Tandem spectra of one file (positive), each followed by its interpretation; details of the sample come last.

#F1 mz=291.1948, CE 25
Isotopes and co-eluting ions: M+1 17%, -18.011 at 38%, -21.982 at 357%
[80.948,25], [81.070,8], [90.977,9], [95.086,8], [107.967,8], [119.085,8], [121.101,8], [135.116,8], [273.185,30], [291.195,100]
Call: Fragments: 273.185 C18H25O2+, 135.116 C10H15+, 121.101 C9H13+. Ion formula C18H27O3+; adduct and structure open. RT 1221 s.

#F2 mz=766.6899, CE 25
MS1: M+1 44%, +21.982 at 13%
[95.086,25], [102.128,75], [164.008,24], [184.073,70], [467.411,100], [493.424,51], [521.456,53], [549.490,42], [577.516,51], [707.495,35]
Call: Assigned ions: 521.456 C33H61O4+, 102.128 C6H16N+. Level 4: C47H92NO6+. RT 1172 s.

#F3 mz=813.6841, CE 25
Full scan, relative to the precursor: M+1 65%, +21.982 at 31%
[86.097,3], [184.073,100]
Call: Lipid: SM 42:2;O2 (C47H93N2O6P, [M+H]+). RT 1161 s.

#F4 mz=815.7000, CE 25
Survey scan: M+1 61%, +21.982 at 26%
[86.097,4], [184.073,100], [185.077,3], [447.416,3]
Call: Fragments are those of a sphingomyelin. Mass fits SM 42:1;O2, C47H95N2O6P, as [M+H]+. RT 1160 s.

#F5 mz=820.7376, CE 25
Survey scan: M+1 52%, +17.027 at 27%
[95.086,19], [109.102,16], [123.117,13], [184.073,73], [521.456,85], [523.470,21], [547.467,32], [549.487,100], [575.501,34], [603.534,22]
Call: triacylglycerol; TG 48:2; C51H94O6; [M+NH4]+. RT 1160 s.

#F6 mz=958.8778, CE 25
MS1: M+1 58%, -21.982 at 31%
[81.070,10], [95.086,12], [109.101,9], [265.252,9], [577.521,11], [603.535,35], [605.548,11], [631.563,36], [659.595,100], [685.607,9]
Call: triacylglycerol; TG 58:3; C61H112O6; [M+NH4]+. RT 1168 s.

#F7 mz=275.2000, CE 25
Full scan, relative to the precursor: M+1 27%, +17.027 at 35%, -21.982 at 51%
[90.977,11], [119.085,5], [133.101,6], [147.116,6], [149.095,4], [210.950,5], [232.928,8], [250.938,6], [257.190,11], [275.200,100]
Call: Ion formula C18H27O2+; adduct and structure open. RT 1401 s.

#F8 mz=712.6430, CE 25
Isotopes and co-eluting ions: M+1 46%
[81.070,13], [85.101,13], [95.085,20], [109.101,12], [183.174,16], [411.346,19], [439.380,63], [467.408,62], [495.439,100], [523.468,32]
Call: [M+NH4]+ of TG 40:0, C43H82O6 (rule-based lipid annotation). RT 1189 s.

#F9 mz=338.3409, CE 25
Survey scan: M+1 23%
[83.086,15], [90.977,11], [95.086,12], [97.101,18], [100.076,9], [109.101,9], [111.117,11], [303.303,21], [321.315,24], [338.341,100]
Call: Peaks explained: 321.315 C22H41O+, 97.101 C7H13+, 95.086 C7H11+, 83.086 C6H11+. Lipid FA 22:1 amide (C22H43NO, [M+H]+); chains and positions are not fixed. RT 1431 s.

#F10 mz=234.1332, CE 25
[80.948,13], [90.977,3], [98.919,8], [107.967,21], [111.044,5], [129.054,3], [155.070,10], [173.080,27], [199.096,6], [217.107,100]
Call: Ion formula C10H20NO5+; adduct and structure open. RT 1175 s.

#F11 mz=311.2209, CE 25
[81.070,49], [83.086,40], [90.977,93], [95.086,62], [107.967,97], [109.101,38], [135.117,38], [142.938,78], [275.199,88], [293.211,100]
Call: Ion formula C18H31O4+; adduct and structure open. Another ion of the same compound would help confirm this. RT 1223 s.

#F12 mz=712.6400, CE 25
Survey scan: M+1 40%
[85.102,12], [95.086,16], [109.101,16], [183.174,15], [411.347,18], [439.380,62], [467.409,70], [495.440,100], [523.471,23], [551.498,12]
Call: Main product ions: 523.471 C33H63O4+, 495.440 C31H59O4+, 467.409 C29H55O4+, 411.347 C25H47O4+. C43H86NO6+; most likely C43H82O6 as [M+NH4]+. No structure assigned. Likely class: Glycerolipids. RT 1232 s.

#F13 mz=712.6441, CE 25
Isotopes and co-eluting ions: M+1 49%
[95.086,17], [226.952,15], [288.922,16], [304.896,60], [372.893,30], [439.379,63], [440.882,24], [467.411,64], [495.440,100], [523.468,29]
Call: Fragments: 495.440 C31H59O4+, 467.411 C29H55O4+, 439.379 C27H51O4+, 95.086 C7H11+. triacylglycerol; TG 40:0; C43H82O6; [M+NH4]+. RT 1290 s.

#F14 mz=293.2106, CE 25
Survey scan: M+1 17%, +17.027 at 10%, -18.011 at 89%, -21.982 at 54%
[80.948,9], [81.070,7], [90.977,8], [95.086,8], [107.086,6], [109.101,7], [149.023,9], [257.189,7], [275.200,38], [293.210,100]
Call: Ion formula C18H29O3+; adduct and structure open. RT 1193 s.

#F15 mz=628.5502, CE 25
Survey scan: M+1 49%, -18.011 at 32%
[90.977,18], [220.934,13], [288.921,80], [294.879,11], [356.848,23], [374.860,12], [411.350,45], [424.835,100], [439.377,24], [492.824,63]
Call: [M+NH4]+ of TG 34:0, C37H70O6 (rule-based lipid annotation). Only the total of carbons and double bonds is known. RT 1316 s.

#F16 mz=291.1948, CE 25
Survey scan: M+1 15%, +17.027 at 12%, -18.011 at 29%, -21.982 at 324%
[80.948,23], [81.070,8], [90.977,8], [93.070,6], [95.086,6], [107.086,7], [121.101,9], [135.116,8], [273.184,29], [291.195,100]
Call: Ion formula C18H27O3+; adduct and structure open. RT 1178 s.

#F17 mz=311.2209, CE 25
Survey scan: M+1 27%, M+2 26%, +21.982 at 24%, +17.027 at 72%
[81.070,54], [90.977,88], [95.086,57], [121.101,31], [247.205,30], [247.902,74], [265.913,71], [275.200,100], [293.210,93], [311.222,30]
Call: Ion formula C18H31O4+; adduct and structure open. RT 1397 s.

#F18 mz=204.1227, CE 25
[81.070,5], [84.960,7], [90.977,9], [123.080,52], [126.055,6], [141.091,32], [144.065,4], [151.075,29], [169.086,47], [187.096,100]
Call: Assigned ions: 187.096 C9H15O4+, 123.080 C8H11O+. Ion formula C9H18NO4+; adduct and structure open. RT 1357 s.

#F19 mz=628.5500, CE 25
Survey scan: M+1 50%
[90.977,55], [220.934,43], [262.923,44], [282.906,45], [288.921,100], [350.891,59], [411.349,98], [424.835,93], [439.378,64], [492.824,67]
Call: [M+NH4]+ of TG 34:0, C37H70O6 (rule-based lipid annotation). RT 1395 s.

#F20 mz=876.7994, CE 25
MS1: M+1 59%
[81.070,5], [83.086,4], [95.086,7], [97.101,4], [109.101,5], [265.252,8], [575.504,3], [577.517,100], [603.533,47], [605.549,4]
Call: Level 3: TG 52:2 | C55H102O6 | [M+NH4]+. RT 1233 s.

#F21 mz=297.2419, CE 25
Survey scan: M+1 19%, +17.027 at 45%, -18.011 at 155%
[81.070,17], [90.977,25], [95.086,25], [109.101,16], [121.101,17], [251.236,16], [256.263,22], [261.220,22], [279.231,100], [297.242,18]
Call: Ion formula C18H33O3+; adduct and structure open. RT 1217 s.

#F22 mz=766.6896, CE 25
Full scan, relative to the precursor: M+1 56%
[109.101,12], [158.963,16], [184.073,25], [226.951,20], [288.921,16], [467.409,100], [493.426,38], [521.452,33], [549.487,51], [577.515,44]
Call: C47H92NO6+; most likely C47H88O6 as [M+NH4]+. No structure assigned. RT 1290 s.

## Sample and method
Sample origin: Homo sapiens
Mass spectrometer: ABI Sciex 6600 TripleTOF
Material: Cultured cells
Genotype: circLARP2 knockout
Strain: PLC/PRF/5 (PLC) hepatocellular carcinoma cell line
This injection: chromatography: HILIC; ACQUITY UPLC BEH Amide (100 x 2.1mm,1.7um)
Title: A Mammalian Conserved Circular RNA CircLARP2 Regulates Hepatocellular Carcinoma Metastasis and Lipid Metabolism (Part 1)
